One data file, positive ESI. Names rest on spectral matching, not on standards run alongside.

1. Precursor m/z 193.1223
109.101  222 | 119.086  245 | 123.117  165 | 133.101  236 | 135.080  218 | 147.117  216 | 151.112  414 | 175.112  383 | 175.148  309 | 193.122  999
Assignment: Ion formula C12H17O2+; adduct and structure open. (p = 1.00). RT 10.5 min.

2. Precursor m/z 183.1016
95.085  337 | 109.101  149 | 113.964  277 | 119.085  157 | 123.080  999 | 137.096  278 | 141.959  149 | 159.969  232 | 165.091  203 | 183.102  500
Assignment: Likely formula C10H14O3 ([M+H]+, ion C10H15O3+). (p = 0.84). RT 10.5 min.

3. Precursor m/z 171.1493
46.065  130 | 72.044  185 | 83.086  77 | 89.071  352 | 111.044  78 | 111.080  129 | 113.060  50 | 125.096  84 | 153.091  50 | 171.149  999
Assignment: Likely formula C9H18N2O ([M+H]+, ion C9H19N2O+). (p = 0.95). RT 10.6 min.
Chance of each structure for C9H18N2O [M+H]+: 0.43 3-Cyclohexyl-1,1-dimethylurea, CN(C)C(=O)NC1CCCCC1; 0.57 none of these

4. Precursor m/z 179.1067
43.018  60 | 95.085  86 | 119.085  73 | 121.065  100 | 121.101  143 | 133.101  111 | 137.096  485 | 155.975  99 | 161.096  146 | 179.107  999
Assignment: Ion formula C11H15O2+; adduct and structure open. Class: Organooxygen compounds. (p = 1.00). RT 10.6 min.

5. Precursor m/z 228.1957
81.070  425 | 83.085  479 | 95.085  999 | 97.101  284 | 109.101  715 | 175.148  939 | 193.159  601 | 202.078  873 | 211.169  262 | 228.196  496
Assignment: Fragments: 175.148 C13H19+, 95.085 C7H11+. Ion formula C13H26NO2+; adduct and structure open. (p = 1.00). RT 10.6 min.

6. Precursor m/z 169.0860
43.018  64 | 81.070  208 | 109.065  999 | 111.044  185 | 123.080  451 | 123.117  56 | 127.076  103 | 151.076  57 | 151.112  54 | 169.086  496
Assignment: Fragments: 127.076 C7H11O2+, 111.044 C6H7O2+, 109.065 C7H9O+, 81.070 C6H9+. Ion formula C9H13O3+; adduct and structure open. (p = 1.00). RT 10.6 min.
Chance of each structure for C9H12O3 [M+H]+: 0.09 3-methyl-2-(3-oxobutyl)-2H-furan-5-one, CC(=O)CCC1OC(=O)C=C1C; 0.04 Epoxyoxophorone, CC1(C)CC(=O)C2OC2(C)C1=O; 0.03 2-(3-oxobutyl)cyclopentane-1,3-dione, CC(=O)CCC1C(=O)CCC1=O; 0.03 CC(=O)CCC1=C(C)COC1=O (in silico); 0.81 none of these

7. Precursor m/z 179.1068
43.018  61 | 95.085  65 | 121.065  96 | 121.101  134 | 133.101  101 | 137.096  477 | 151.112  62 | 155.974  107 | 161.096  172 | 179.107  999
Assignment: Ion formula C11H15O2+; adduct and structure open. (p = 1.00). RT 10.7 min.

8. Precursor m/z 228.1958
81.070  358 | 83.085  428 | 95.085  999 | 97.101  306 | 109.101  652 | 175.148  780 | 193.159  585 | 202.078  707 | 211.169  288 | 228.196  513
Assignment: Fragments: 175.148 C13H19+, 95.085 C7H11+. Ion formula C13H26NO2+; adduct and structure open. (p = 1.00). RT 10.7 min.

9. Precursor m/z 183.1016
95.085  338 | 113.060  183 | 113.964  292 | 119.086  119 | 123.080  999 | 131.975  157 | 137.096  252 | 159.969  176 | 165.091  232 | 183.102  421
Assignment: Likely formula C10H14O3 ([M+H]+, ion C10H15O3+). (p = 0.84). RT 10.7 min.

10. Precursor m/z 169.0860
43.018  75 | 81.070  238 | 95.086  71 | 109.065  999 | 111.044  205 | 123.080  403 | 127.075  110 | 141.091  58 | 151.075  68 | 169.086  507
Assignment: Likely formula C9H12O3 ([M+H]+, ion C9H13O3+). (p = 0.83). RT 10.8 min.
Chance of each structure for C9H12O3 [M+H]+: 0.27 3-methyl-2-(3-oxobutyl)-2H-furan-5-one, CC(=O)CCC1OC(=O)C=C1C; 0.14 3,5-dimethyl-5-(2-oxopropyl)furan-2-one, CC(=O)CC1(C)C=C(C)C(=O)O1; 0.05 CC(=O)CCC1=C(C)COC1=O (in silico); 0.54 none of these

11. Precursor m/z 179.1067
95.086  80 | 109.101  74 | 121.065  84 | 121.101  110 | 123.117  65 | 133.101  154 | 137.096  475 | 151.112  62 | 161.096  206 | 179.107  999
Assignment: Ion formula C11H15O2+; adduct and structure open. Class: Organooxygen compounds. (p = 1.00). RT 10.8 min.

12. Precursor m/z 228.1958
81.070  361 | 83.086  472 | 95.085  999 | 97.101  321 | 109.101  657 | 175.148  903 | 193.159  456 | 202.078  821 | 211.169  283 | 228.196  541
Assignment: Fragments: 175.148 C13H19+, 109.101 C8H13+, 95.085 C7H11+. Ion formula C13H26NO2+; adduct and structure open. (p = 1.00). RT 10.8 min.

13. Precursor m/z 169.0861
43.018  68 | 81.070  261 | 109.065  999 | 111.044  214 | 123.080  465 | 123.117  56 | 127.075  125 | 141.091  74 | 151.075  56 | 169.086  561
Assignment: Likely formula C9H12O3 ([M+H]+, ion C9H13O3+). (p = 0.83). RT 10.9 min.
Chance of each structure for C9H12O3 [M+H]+: 0.27 3-methyl-2-(3-oxobutyl)-2H-furan-5-one, CC(=O)CCC1OC(=O)C=C1C; 0.14 3,5-dimethyl-5-(2-oxopropyl)furan-2-one, CC(=O)CC1(C)C=C(C)C(=O)O1; 0.05 CC(=O)CCC1=C(C)COC1=O (in silico); 0.54 none of these

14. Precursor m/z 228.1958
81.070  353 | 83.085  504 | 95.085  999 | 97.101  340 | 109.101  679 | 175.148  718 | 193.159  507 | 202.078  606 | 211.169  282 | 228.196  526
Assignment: Ion formula C13H26NO2+; adduct and structure open. (p = 1.00). RT 10.9 min.

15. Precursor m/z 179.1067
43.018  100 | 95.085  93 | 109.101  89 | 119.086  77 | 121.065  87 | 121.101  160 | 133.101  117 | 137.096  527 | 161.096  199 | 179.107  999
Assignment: Likely formula C11H14O2 ([M+H]+, ion C11H15O2+). (p = 0.82). RT 10.9 min.
Chance of each structure for C11H14O2 [M+H]+: 0.16 3-acetyl-2,4,4-trimethylcyclohexa-2,5-dien-1-one, CC(=O)C1=C(C)C(=O)C=CC1(C)C; 0.10 2,6-dimethyl-6-(2-oxopropyl)cyclohexa-2,4-dien-1-one, CC(=O)CC1(C)C=CC=C(C)C1=O; 0.07 5-acetyl-4,6,6-trimethylcyclohexa-2,4-dien-1-one, CC(=O)C1=C(C)C=CC(=O)C1(C)C; 0.67 none of these

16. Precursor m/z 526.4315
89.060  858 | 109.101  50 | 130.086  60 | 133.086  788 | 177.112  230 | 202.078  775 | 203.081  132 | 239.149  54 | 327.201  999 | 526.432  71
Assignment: Likely formula C27H56O8 ([M+NH4]+, ion C27H60NO8+). (p = 0.97). RT 11.0 min.
Chance of each structure for C27H56O8 [M+NH4]+: 0.08 CCCCCCCCCCCC(C)OCCOCCOCCOCCOCCOCCOCCO (in silico); 0.05 CCCCCCCCCCCCCOCCOCCOCCOCCOCCOCCOCCO; 0.87 none of these

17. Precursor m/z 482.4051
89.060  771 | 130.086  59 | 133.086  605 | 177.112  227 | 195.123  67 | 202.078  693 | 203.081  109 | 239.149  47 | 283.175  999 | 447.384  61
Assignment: Likely formula C25H52O7 ([M+NH4]+, ion C25H56NO7+). Class: Organooxygen compounds. (p = 0.98). RT 11.0 min.
Chance of each structure for C25H52O7 [M+NH4]+: 0.17 CCCCCCCCCCCCCOCCOCCOCCOCCOCCOCCO; 0.06 CCCCCCCCCCCC(C)OCCOCCOCCOCCOCCOCCO (in silico); 0.77 none of these

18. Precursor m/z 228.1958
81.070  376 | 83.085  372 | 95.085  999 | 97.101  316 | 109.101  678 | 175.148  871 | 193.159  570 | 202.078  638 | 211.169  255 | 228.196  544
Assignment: Ion formula C13H26NO2+; adduct and structure open. (p = 1.00). RT 11.0 min.

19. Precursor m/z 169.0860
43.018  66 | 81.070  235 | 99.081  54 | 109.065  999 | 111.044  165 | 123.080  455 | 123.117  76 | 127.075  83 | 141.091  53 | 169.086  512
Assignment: Likely formula C9H12O3 ([M+H]+, ion C9H13O3+). (p = 0.83). RT 11.0 min.
Chance of each structure for C9H12O3 [M+H]+: 0.27 3-methyl-2-(3-oxobutyl)-2H-furan-5-one, CC(=O)CCC1OC(=O)C=C1C; 0.14 3,5-dimethyl-5-(2-oxopropyl)furan-2-one, CC(=O)CC1(C)C=C(C)C(=O)O1; 0.05 CC(=O)CCC1=C(C)COC1=O (in silico); 0.54 none of these

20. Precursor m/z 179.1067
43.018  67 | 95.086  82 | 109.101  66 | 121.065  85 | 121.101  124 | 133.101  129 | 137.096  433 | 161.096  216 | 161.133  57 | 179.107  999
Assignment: Peaks explained: 161.096 C11H13O+, 137.096 C9H13O+, 133.101 C10H13+. Likely formula C11H14O2 ([M+H]+, ion C11H15O2+). (p = 0.82). RT 11.0 min.
Chance of each structure for C11H14O2 [M+H]+: 0.16 3-acetyl-2,4,4-trimethylcyclohexa-2,5-dien-1-one, CC(=O)C1=C(C)C(=O)C=CC1(C)C; 0.10 2,6-dimethyl-6-(2-oxopropyl)cyclohexa-2,4-dien-1-one, CC(=O)CC1(C)C=CC=C(C)C1=O; 0.07 5-acetyl-4,6,6-trimethylcyclohexa-2,4-dien-1-one, CC(=O)C1=C(C)C=CC(=O)C1(C)C; 0.67 none of these

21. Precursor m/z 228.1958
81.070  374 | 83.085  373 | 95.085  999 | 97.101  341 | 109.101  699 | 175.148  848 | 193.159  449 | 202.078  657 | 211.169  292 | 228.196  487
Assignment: Ion formula C13H26NO2+; adduct and structure open. (p = 1.00). RT 11.1 min.

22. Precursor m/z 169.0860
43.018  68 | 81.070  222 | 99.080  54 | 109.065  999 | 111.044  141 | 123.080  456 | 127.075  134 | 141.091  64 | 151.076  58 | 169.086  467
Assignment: Likely formula C9H12O3 ([M+H]+, ion C9H13O3+). (p = 0.83). RT 11.1 min.
Chance of each structure for C9H12O3 [M+H]+: 0.27 3-methyl-2-(3-oxobutyl)-2H-furan-5-one, CC(=O)CCC1OC(=O)C=C1C; 0.14 3,5-dimethyl-5-(2-oxopropyl)furan-2-one, CC(=O)CC1(C)C=C(C)C(=O)O1; 0.05 CC(=O)CCC1=C(C)COC1=O (in silico); 0.54 none of these

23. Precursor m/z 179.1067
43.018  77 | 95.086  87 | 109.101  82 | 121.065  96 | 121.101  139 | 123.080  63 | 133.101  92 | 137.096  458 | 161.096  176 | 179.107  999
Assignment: Ion formula C11H15O2+; adduct and structure open. (p = 1.00). RT 11.1 min.

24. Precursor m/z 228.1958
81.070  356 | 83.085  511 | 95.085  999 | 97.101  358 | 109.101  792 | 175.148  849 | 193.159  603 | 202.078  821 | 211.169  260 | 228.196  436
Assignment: Ion formula C13H26NO2+; adduct and structure open. (p = 1.00). RT 11.2 min.

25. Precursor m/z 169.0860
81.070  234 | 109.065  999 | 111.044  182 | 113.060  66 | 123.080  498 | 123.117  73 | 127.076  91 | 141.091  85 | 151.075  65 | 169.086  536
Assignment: Likely formula C9H12O3 ([M+H]+, ion C9H13O3+). (p = 0.83). RT 11.2 min.
Chance of each structure for C9H12O3 [M+H]+: 0.27 3-methyl-2-(3-oxobutyl)-2H-furan-5-one, CC(=O)CCC1OC(=O)C=C1C; 0.14 3,5-dimethyl-5-(2-oxopropyl)furan-2-one, CC(=O)CC1(C)C=C(C)C(=O)O1; 0.05 CC(=O)CCC1=C(C)COC1=O (in silico); 0.54 none of these

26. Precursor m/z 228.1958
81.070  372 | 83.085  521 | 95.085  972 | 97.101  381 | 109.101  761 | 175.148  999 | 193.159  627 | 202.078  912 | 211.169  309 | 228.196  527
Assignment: Main product ions: 175.148 C13H19+, 95.085 C7H11+. Ion formula C13H26NO2+; adduct and structure open. (p = 1.00). RT 11.3 min.

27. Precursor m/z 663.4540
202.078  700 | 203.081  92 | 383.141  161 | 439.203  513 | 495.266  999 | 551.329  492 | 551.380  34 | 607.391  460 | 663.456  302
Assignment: Losses: C4H8 (butene) to 607.391. Level 3: C42H63O4P | [M+H]+ | Tris(2,4-di-tert-butylphenyl)phosphate or isomer | CC(C)(C)c1ccc(OP(=O)(Oc2ccc(C(C)(C)C)cc2C(C)(C)C)Oc2ccc(C(C)(C)C)cc2C(C)(C)C)c(C(C)(C)C)c1. RT 11.3 min.

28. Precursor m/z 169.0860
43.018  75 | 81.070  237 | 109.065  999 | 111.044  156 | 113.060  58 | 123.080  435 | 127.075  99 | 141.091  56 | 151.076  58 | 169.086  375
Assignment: Likely formula C9H12O3 ([M+H]+, ion C9H13O3+). (p = 0.83). RT 11.3 min.
Chance of each structure for C9H12O3 [M+H]+: 0.27 3-methyl-2-(3-oxobutyl)-2H-furan-5-one, CC(=O)CCC1OC(=O)C=C1C; 0.14 3,5-dimethyl-5-(2-oxopropyl)furan-2-one, CC(=O)CC1(C)C=C(C)C(=O)O1; 0.05 CC(=O)CCC1=C(C)COC1=O (in silico); 0.54 none of these

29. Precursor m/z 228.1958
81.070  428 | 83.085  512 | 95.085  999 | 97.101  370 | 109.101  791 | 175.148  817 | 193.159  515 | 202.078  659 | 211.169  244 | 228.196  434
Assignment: Ion formula C13H26NO2+; adduct and structure open. (p = 1.00). RT 11.4 min.

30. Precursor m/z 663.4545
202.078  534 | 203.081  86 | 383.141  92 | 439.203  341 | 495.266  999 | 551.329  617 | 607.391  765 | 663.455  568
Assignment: Level 3: C42H63O4P | [M+H]+ | Tris(2,4-di-tert-butylphenyl)phosphate or isomer | c1c(C(C)(C)C)ccc(OP(=O)(Oc2ccc(C(C)(C)C)cc2C(C)(C)C)Oc2ccc(C(C)(C)C)cc2C(C)(C)C)c1C(C)(C)C. RT 11.4 min.

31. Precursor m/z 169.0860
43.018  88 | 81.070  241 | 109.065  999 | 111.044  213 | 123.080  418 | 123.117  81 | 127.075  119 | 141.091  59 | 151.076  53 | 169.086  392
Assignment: Ion formula C9H13O3+; adduct and structure open. (p = 1.00). RT 11.4 min.

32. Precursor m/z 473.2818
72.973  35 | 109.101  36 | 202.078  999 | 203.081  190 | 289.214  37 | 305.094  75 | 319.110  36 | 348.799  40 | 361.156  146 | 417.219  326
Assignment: Unknown. RT 11.5 min.

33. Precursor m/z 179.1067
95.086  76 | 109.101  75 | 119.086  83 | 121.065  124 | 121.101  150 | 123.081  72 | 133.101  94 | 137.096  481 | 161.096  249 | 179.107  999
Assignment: Ion formula C11H15O2+; adduct and structure open. (p = 1.00). RT 11.5 min.

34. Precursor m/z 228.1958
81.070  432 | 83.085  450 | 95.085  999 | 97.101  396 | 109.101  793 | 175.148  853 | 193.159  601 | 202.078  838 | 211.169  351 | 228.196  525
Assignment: Peaks explained: 193.159 C13H21O+, 175.148 C13H19+, 109.101 C8H13+, 95.085 C7H11+, 83.085 C6H11+, 81.070 C6H9+. Ion formula C13H26NO2+; adduct and structure open. (p = 1.00). RT 11.5 min.

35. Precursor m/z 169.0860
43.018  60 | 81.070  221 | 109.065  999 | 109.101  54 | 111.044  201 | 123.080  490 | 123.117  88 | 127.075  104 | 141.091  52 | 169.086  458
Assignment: Likely formula C9H12O3 ([M+H]+, ion C9H13O3+). (p = 0.83). RT 11.5 min.
Chance of each structure for C9H12O3 [M+H]+: 0.27 3-methyl-2-(3-oxobutyl)-2H-furan-5-one, CC(=O)CCC1OC(=O)C=C1C; 0.14 3,5-dimethyl-5-(2-oxopropyl)furan-2-one, CC(=O)CC1(C)C=C(C)C(=O)O1; 0.05 CC(=O)CCC1=C(C)COC1=O (in silico); 0.54 none of these

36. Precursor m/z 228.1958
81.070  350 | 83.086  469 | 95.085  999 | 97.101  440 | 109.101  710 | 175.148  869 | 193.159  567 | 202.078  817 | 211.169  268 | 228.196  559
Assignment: Ion formula C13H26NO2+; adduct and structure open. (p = 1.00). RT 11.6 min.

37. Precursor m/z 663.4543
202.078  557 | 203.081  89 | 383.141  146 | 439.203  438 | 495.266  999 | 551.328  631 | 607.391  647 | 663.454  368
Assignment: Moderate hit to Tris(2,4-di-tert-butylphenyl)phosphate, CC(C)(C)c1ccc(OP(=O)(Oc2ccc(C(C)(C)C)cc2C(C)(C)C)Oc2ccc(C(C)(C)C)cc2C(C)(C)C)c(C(C)(C)C)c1; C42H63O4P as [M+H]+. The formula is firmer than the structure. RT 11.6 min.

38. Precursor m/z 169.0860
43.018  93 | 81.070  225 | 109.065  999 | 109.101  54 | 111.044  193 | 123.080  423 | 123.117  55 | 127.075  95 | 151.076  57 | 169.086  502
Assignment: Likely formula C9H12O3 ([M+H]+, ion C9H13O3+). (p = 0.83). RT 11.7 min.
Chance of each structure for C9H12O3 [M+H]+: 0.27 3-methyl-2-(3-oxobutyl)-2H-furan-5-one, CC(=O)CCC1OC(=O)C=C1C; 0.14 3,5-dimethyl-5-(2-oxopropyl)furan-2-one, CC(=O)CC1(C)C=C(C)C(=O)O1; 0.05 CC(=O)CCC1=C(C)COC1=O (in silico); 0.54 none of these

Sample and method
Mass spectrometer: Orbitrap Exploris 480
This injection: run type: blank; method: Pos mode, MS2, Orbitrap Exploris 480, C18
Study: DOM Interlab Ring Trial LCMS - Lab 26
